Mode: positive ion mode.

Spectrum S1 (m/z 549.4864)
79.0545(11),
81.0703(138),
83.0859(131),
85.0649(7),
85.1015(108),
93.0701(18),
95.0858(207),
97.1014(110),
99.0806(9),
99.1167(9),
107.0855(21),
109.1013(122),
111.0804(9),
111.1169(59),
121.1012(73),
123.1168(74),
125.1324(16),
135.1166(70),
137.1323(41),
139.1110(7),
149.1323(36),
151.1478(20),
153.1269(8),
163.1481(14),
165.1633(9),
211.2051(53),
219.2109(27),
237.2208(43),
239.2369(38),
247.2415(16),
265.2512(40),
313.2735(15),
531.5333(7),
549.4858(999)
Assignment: Ion formula C35H65O4+; adduct and structure open. Class: Glycerolipids. Retention 1109 s. Collision energy 25.
Assigned peaks: 549.4858 C35H65O4+ (precursor) | 313.2735 C19H37O3+ | 247.2415 C18H31+ | 239.2369 C16H31O+ | 237.2208 C16H29O+ | 219.2109 C16H27+ | 211.2051 C14H27O+ | 165.1633 C12H21+ | 163.1481 C12H19+ | 151.1478 C11H19+ | 149.1323 C11H17+ | 137.1323 C10H17+ | 135.1166 C10H15+ | 125.1324 C9H17+ | 123.1168 C9H15+ | 121.1012 C9H13+ | 111.1169 C8H15+ | 111.0804 C7H11O+ | 109.1013 C8H13+ | 107.0855 C8H11+ | 99.1167 C7H15+ | 99.0806 C6H11O+ | 97.1014 C7H13+ | 95.0858 C7H11+ | 93.0701 C7H9+ | 85.1015 C6H13+ | 83.0859 C6H11+ | 81.0703 C6H9+ | 79.0545 C6H7+

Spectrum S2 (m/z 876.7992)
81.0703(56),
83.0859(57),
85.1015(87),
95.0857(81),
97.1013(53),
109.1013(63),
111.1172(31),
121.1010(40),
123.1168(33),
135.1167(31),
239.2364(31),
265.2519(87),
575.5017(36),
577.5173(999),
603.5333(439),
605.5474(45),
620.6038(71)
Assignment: Level 3: TG 52:2 | C55H102O6 | [M+NH4]+. Retention 1109 s. Collision energy 25.
Assigned peaks: 603.5333 C39H71O4+ | 121.1010 C9H13+ | 109.1013 C8H13+ | 97.1013 C7H13+ | 95.0857 C7H11+ | 85.1015 C6H13+ | 83.0859 C6H11+ | 81.0703 C6H9+

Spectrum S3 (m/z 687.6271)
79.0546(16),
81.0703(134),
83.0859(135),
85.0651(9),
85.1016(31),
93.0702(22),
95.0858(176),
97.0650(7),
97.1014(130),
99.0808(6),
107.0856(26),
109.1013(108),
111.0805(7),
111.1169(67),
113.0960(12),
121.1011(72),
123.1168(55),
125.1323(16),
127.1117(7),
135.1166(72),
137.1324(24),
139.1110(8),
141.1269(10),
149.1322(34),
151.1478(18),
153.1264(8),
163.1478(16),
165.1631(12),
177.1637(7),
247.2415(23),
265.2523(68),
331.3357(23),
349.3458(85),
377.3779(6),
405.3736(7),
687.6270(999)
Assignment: Ion formula C45H83O4+; adduct and structure open. Class: Glycerolipids. Retention 1110 s. Collision energy 25.
Assigned peaks: 687.6270 C45H83O4+ (precursor) | 349.3458 C24H45O+ | 331.3357 C24H43+ | 265.2523 C18H33O+ | 247.2415 C18H31+ | 165.1631 C12H21+ | 163.1478 C12H19+ | 151.1478 C11H19+ | 149.1322 C11H17+ | 141.1269 C9H17O+ | 139.1110 C9H15O+ | 137.1324 C10H17+ | 135.1166 C10H15+ | 125.1323 C9H17+ | 123.1168 C9H15+ | 121.1011 C9H13+ | 113.0960 C7H13O+ | 111.1169 C8H15+ | 109.1013 C8H13+ | 107.0856 C8H11+ | 97.1014 C7H13+ | 95.0858 C7H11+ | 93.0702 C7H9+ | 85.1016 C6H13+ | 85.0651 C5H9O+ | 83.0859 C6H11+ | 81.0703 C6H9+ | 79.0546 C6H7+

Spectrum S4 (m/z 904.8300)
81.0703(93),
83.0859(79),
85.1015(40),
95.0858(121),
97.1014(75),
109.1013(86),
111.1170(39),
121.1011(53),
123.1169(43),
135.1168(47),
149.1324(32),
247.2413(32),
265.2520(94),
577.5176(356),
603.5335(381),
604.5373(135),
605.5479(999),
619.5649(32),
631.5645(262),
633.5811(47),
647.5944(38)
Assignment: Level 3: TG 54:2 | C57H106O6 | [M+NH4]+. Retention 1111 s. Collision energy 25.
Assigned peaks: 633.5811 C41H77O4+ | 631.5645 C41H75O4+ | 603.5335 C39H71O4+ | 265.2520 C18H33O+ | 135.1168 C10H15+ | 123.1169 C9H15+ | 121.1011 C9H13+ | 109.1013 C8H13+ | 97.1014 C7H13+ | 95.0858 C7H11+ | 85.1015 C6H13+ | 83.0859 C6H11+ | 81.0703 C6H9+

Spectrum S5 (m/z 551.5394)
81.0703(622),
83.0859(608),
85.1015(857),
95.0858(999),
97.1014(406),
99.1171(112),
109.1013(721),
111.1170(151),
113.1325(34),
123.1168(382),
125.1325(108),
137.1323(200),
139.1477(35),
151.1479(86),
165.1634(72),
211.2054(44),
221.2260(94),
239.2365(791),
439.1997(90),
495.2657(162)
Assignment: Ion formula C36H71O3+; adduct and structure open. Retention 1111 s. Collision energy 25.
Assigned peaks: 239.2365 C16H31O+ | 221.2260 C16H29+ | 211.2054 C14H27O+ | 165.1634 C12H21+ | 151.1479 C11H19+ | 137.1323 C10H17+ | 125.1325 C9H17+ | 123.1168 C9H15+ | 111.1170 C8H15+ | 109.1013 C8H13+ | 99.1171 C7H15+ | 97.1014 C7H13+ | 95.0858 C7H11+ | 85.1015 C6H13+ | 83.0859 C6H11+ | 81.0703 C6H9+

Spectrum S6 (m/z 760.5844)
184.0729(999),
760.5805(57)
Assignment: C42H83NO8P+; most likely C42H82NO8P as [M+H]+. No structure assigned. Retention 1112 s. Collision energy 25.
Assigned peaks: 760.5805 C42H83NO8P+ (precursor) | 184.0729 C5H15NO4P+

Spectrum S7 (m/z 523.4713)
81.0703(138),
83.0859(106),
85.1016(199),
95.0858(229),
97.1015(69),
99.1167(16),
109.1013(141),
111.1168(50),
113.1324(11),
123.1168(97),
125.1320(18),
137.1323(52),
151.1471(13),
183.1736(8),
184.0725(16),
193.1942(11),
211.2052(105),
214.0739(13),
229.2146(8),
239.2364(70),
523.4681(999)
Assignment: Unknown. Retention 1112 s. Collision energy 25.

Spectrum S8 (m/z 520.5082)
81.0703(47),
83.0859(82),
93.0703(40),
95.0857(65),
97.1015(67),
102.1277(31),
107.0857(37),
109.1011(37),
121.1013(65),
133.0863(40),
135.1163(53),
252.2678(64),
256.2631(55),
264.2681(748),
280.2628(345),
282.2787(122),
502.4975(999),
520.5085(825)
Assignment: Lipid: Cer 18:1;O2/16:0 (C34H67NO3, [M+H-H2O]+). Retention 1112 s. Collision energy 25.
Assigned peaks: 520.5085 C34H66NO2+ (precursor) | 502.4975 C34H64NO+ (H2O lost) | 282.2787 C18H36NO+ | 280.2628 C18H34NO+ | 264.2681 C18H34N+ | 256.2631 C16H34NO+ | 135.1163 C10H15+ | 121.1013 C9H13+ | 97.1015 C7H13+ | 95.0857 C7H11+ | 83.0859 C6H11+ | 81.0703 C6H9+

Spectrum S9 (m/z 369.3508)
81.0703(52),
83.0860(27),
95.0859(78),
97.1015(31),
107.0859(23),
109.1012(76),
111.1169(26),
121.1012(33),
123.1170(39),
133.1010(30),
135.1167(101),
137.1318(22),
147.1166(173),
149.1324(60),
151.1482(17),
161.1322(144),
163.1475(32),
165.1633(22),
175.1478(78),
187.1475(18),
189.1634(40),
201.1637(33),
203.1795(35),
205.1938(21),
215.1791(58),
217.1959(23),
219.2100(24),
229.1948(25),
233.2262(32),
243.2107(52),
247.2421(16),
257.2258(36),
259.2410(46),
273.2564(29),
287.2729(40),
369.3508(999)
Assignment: Ion formula C27H45+; adduct and structure open. Retention 1113 s. Collision energy 25.
Assigned peaks: 369.3508 C27H45+ (precursor) | 287.2729 C21H35+ (C6H10 lost) | 257.2258 C19H29+ | 247.2421 C18H31+ | 243.2107 C18H27+ | 233.2262 C17H29+ | 229.1948 C17H25+ | 219.2100 C16H27+ | 217.1959 C16H25+ | 215.1791 C16H23+ | 203.1795 C15H23+ | 201.1637 C15H21+ | 189.1634 C14H21+ | 187.1475 C14H19+ | 175.1478 C13H19+ | 165.1633 C12H21+ | 163.1475 C12H19+ | 161.1322 C12H17+ | 151.1482 C11H19+ | 149.1324 C11H17+ | 147.1166 C11H15+ | 137.1318 C10H17+ | 135.1167 C10H15+ | 133.1010 C10H13+ | 123.1170 C9H15+ | 121.1012 C9H13+ | 111.1169 C8H15+ | 109.1012 C8H13+ | 107.0859 C8H11+ | 97.1015 C7H13+ | 95.0859 C7H11+ | 83.0860 C6H11+ | 81.0703 C6H9+

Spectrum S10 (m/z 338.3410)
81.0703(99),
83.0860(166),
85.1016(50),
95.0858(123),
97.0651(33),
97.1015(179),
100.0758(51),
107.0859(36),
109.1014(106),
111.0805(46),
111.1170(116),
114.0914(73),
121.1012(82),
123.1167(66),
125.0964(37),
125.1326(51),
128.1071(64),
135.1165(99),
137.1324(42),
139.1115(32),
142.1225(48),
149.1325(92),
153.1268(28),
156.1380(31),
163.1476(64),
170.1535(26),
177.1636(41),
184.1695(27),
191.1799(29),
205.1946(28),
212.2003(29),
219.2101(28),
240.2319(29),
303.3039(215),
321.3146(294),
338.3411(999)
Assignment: C22H44NO+; most likely C22H43NO as [M+H]+. No structure assigned. Retention 1113 s. Collision energy 25.
Assigned peaks: 338.3411 C22H44NO+ (precursor) | 321.3146 C22H41O+ (NH3 lost) | 240.2319 C15H30NO+ (C7H14 lost) | 212.2003 C13H26NO+ | 184.1695 C11H22NO+ | 177.1636 C13H21+ | 170.1535 C10H20NO+ | 163.1476 C12H19+ | 156.1380 C9H18NO+ | 153.1268 C10H17O+ | 149.1325 C11H17+ | 142.1225 C8H16NO+ | 139.1115 C9H15O+ | 137.1324 C10H17+ | 135.1165 C10H15+ | 128.1071 C7H14NO+ | 125.1326 C9H17+ | 125.0964 C8H13O+ | 123.1167 C9H15+ | 121.1012 C9H13+ | 114.0914 C6H12NO+ | 111.1170 C8H15+ | 111.0805 C7H11O+ | 109.1014 C8H13+ | 107.0859 C8H11+ | 100.0758 C5H10NO+ | 97.1015 C7H13+ | 97.0651 C6H9O+ | 95.0858 C7H11+ | 85.1016 C6H13+ | 83.0860 C6H11+ | 81.0703 C6H9+

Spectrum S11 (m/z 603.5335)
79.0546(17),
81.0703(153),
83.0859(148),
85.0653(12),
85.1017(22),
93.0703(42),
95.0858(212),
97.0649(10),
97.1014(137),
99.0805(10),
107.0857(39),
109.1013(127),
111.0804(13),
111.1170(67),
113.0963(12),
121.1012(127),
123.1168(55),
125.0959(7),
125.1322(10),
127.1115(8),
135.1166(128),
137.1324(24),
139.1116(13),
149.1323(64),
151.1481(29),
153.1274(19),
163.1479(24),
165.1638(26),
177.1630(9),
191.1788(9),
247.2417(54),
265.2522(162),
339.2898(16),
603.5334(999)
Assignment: Ion formula C39H71O4+; adduct and structure open. Retention 1114 s. Collision energy 25.
Assigned peaks: 603.5334 C39H71O4+ (precursor) | 339.2898 C21H39O3+ | 265.2522 C18H33O+ | 247.2417 C18H31+ | 191.1788 C14H23+ | 177.1630 C13H21+ | 165.1638 C12H21+ | 163.1479 C12H19+ | 153.1274 C10H17O+ | 151.1481 C11H19+ | 149.1323 C11H17+ | 139.1116 C9H15O+ | 137.1324 C10H17+ | 135.1166 C10H15+ | 125.1322 C9H17+ | 123.1168 C9H15+ | 121.1012 C9H13+ | 113.0963 C7H13O+ | 111.1170 C8H15+ | 111.0804 C7H11O+ | 109.1013 C8H13+ | 107.0857 C8H11+ | 99.0805 C6H11O+ | 97.1014 C7H13+ | 97.0649 C6H9O+ | 95.0858 C7H11+ | 93.0703 C7H9+ | 85.1017 C6H13+ | 85.0653 C5H9O+ | 83.0859 C6H11+ | 81.0703 C6H9+ | 79.0546 C6H7+

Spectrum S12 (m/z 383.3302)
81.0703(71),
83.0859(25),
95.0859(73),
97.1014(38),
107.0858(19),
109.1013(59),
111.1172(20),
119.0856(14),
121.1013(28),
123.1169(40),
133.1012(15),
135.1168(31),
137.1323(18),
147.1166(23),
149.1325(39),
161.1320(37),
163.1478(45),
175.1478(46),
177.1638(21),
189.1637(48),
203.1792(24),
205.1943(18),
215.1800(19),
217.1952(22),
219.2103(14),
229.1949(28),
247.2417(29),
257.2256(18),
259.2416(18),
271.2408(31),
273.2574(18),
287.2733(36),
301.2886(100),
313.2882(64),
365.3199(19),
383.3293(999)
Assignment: Ion formula C27H43O+; adduct and structure open. Retention 1114 s. Collision energy 25.
Assigned peaks: 383.3293 C27H43O+ (precursor) | 365.3199 C27H41+ (H2O lost) | 301.2886 C22H37+ (C5H6O lost) | 287.2733 C21H35+ (C6H8O lost) | 273.2574 C20H33+ | 259.2416 C19H31+ | 247.2417 C18H31+ | 229.1949 C17H25+ | 219.2103 C16H27+ | 217.1952 C16H25+ | 215.1800 C16H23+ | 203.1792 C15H23+ | 189.1637 C14H21+ | 177.1638 C13H21+ | 175.1478 C13H19+ | 163.1478 C12H19+ | 161.1320 C12H17+ | 149.1325 C11H17+ | 147.1166 C11H15+ | 137.1323 C10H17+ | 135.1168 C10H15+ | 133.1012 C10H13+ | 123.1169 C9H15+ | 121.1013 C9H13+ | 119.0856 C9H11+ | 111.1172 C8H15+ | 109.1013 C8H13+ | 107.0858 C8H11+ | 97.1014 C7H13+ | 95.0859 C7H11+ | 83.0859 C6H11+ | 81.0703 C6H9+

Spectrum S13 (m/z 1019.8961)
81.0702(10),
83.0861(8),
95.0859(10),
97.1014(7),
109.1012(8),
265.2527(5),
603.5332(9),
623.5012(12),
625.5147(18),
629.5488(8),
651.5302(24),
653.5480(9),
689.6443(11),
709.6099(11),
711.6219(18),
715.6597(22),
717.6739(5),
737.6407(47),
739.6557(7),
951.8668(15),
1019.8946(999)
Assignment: Best ion formula, uncertain: C65H120NaO6+. Retention 1114 s. Collision energy 25.
Assigned peaks: 1019.8946 C65H120NaO6+ (precursor) | 739.6557 C47H88NaO4+ | 737.6407 C47H86NaO4+ | 709.6099 C45H82NaO4+ | 653.5480 C41H74NaO4+ | 629.5488 C39H74NaO4+ | 623.5012 C39H68NaO4+ | 603.5332 C37H72NaO4+ | 265.2527 C18H33O+ | 109.1012 C8H13+ | 97.1014 C7H13+ | 95.0859 C7H11+ | 83.0861 C6H11+ | 81.0702 C6H9+

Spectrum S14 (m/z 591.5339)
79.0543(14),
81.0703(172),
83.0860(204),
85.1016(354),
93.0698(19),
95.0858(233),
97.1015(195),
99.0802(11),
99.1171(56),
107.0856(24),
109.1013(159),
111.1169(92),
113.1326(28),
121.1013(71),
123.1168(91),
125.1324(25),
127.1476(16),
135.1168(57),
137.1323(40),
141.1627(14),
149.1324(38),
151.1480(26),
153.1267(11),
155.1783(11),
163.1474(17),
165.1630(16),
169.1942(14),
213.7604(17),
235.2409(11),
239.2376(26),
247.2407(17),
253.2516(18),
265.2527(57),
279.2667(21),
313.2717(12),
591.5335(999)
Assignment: C38H71O4+; most likely C38H72O5 as [M+H-H2O]+. No structure assigned. Class: Glycerolipids. Retention 1115 s. Collision energy 25.
Assigned peaks: 591.5335 C38H71O4+ (precursor) | 265.2527 C18H33O+ | 239.2376 C16H31O+ | 165.1630 C12H21+ | 163.1474 C12H19+ | 151.1480 C11H19+ | 149.1324 C11H17+ | 137.1323 C10H17+ | 135.1168 C10H15+ | 127.1476 C9H19+ | 125.1324 C9H17+ | 123.1168 C9H15+ | 121.1013 C9H13+ | 113.1326 C8H17+ | 111.1169 C8H15+ | 109.1013 C8H13+ | 107.0856 C8H11+ | 99.1171 C7H15+ | 97.1015 C7H13+ | 95.0858 C7H11+ | 93.0698 C7H9+ | 85.1016 C6H13+ | 83.0860 C6H11+ | 81.0703 C6H9+

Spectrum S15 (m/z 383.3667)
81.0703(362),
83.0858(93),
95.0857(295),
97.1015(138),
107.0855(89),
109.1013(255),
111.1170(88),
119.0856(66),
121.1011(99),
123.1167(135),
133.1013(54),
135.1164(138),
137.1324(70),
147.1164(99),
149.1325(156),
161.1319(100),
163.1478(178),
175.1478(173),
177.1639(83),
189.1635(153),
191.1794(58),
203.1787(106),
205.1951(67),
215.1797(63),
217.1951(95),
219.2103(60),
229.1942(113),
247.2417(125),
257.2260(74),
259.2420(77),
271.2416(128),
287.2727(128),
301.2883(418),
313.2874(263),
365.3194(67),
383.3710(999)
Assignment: Ion formula C28H47+; adduct and structure open. Retention 1115 s. Collision energy 25.
Assigned peaks: 383.3710 C28H47+ (precursor) | 301.2883 C22H37+ (C6H10 lost) | 287.2727 C21H35+ (C7H12 lost) | 271.2416 C20H31+ | 259.2420 C19H31+ | 257.2260 C19H29+ | 247.2417 C18H31+ | 219.2103 C16H27+ | 217.1951 C16H25+ | 215.1797 C16H23+ | 205.1951 C15H25+ | 203.1787 C15H23+ | 191.1794 C14H23+ | 189.1635 C14H21+ | 177.1639 C13H21+ | 175.1478 C13H19+ | 163.1478 C12H19+ | 161.1319 C12H17+ | 149.1325 C11H17+ | 147.1164 C11H15+ | 137.1324 C10H17+ | 135.1164 C10H15+ | 133.1013 C10H13+ | 123.1167 C9H15+ | 121.1011 C9H13+ | 119.0856 C9H11+ | 111.1170 C8H15+ | 109.1013 C8H13+ | 107.0855 C8H11+ | 97.1015 C7H13+ | 95.0857 C7H11+ | 83.0858 C6H11+ | 81.0703 C6H9+

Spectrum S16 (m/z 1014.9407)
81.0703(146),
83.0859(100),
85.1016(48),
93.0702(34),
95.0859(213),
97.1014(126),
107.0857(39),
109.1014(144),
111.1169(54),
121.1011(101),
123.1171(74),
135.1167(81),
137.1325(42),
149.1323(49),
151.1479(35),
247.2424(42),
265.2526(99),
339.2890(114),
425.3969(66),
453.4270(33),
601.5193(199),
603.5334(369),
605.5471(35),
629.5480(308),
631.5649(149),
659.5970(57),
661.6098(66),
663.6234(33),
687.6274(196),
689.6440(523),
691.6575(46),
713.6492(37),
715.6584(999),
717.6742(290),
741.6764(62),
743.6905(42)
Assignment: Lipid: TG 62:3 (C65H120O6, [M+NH4]+). Retention 1115 s. Collision energy 25.
Assigned peaks: 743.6905 C49H91O4+ | 741.6764 C49H89O4+ | 717.6742 C47H89O4+ | 715.6584 C47H87O4+ | 689.6440 C45H85O4+ | 687.6274 C45H83O4+ | 659.5970 C43H79O4+ | 631.5649 C41H75O4+ | 603.5334 C39H71O4+ | 601.5193 C39H69O4+ | 339.2890 C21H39O3+ | 265.2526 C18H33O+ | 247.2424 C18H31+ | 149.1323 C11H17+ | 137.1325 C10H17+ | 135.1167 C10H15+ | 123.1171 C9H15+ | 121.1011 C9H13+ | 111.1169 C8H15+ | 109.1014 C8H13+ | 97.1014 C7H13+ | 95.0859 C7H11+ | 85.1016 C6H13+ | 83.0859 C6H11+ | 81.0703 C6H9+

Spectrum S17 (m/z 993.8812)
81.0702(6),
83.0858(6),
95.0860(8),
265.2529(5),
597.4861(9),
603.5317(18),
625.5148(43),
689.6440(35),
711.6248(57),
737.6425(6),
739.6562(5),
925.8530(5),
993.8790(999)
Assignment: Best ion formula, uncertain: C63H118NaO6+. Retention 1115 s. Collision energy 25.
Assigned peaks: 993.8790 C63H118NaO6+ (precursor) | 739.6562 C47H88NaO4+ | 737.6425 C47H86NaO4+ | 711.6248 C45H84NaO4+ | 603.5317 C37H72NaO4+ | 597.4861 C37H66NaO4+ | 265.2529 C18H33O+ | 95.0860 C7H11+ | 83.0858 C6H11+ | 81.0702 C6H9+

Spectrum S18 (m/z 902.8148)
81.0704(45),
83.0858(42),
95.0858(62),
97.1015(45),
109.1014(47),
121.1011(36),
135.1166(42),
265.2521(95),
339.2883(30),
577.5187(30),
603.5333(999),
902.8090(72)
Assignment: Lipid: TG 54:3 (C57H104O6, [M+NH4]+). Sum composition; the individual chains are not resolved. Retention 1115 s. Collision energy 25.
Assigned peaks: 902.8090 C57H108NO6+ (precursor) | 603.5333 C39H71O4+ | 265.2521 C18H33O+ | 135.1166 C10H15+ | 109.1014 C8H13+ | 97.1015 C7H13+ | 95.0858 C7H11+ | 83.0858 C6H11+ | 81.0704 C6H9+

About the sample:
Sample origin: Homo sapiens
Acquired on: ABI Sciex 6600 TripleTOF
Study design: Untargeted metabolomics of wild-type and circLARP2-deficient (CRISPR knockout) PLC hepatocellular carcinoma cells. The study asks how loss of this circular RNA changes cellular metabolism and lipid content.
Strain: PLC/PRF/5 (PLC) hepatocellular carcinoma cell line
Genotype: circLARP2 knockout
Material: Cultured cells
Sample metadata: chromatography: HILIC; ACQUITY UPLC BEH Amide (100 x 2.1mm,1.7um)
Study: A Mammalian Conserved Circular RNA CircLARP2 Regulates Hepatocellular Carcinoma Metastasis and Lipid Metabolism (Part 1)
